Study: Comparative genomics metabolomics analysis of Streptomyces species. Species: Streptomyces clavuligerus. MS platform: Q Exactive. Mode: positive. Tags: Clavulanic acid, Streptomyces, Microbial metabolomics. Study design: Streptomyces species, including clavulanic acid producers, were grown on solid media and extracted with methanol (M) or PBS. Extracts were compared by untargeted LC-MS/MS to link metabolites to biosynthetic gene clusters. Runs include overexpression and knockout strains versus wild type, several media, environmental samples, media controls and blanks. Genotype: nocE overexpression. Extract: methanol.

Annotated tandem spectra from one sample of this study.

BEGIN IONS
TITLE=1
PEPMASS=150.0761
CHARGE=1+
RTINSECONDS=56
72.0451 999 C3H6NO+
84.0450 105 C4H6NO+
86.0607 47 C4H8NO+
96.0449 80 C5H6NO+
105.9633 426
114.0552 163 C5H8NO2+
132.0656 662 C5H10NO3+
150.0761 237 precursor
END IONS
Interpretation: Likely formula C5H11NO4 ([M+H]+, ion C5H12NO4+). Confidence 0.94.
Ranked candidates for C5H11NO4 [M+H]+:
  3-amino-5-(hydroxymethyl)oxolane-2,4-diol, NC1C(O)OC(CO)C1O, p=16%
  4-amino-4-deoxy-arabinopyranose, NC1COC(O)C(O)C1O, p=10%
  3-amino-2,4,5-trihydroxypentanal, NC(C(O)C=O)C(O)CO, p=10%
  2-amino-3,4,5-trihydroxypentanal, NC(C=O)C(O)C(O)CO, p=6%
  5-iminopentane-1,2,3,4-tetrol, N=CC(O)C(O)C(O)CO, p=4%
  not listed, p=54%

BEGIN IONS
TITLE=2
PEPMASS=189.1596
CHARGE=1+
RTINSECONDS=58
84.0813 999 C5H10N+
130.0863 620 C6H12NO2+
189.1597 336 precursor
END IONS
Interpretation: Ion formula C9H21N2O2+; adduct and structure open. Likely class: Carboxylic acids and derivatives. Confidence 1.00.

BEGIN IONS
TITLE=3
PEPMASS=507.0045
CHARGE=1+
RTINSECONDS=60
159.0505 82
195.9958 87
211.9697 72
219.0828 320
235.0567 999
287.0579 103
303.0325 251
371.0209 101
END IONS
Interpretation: Unknown.
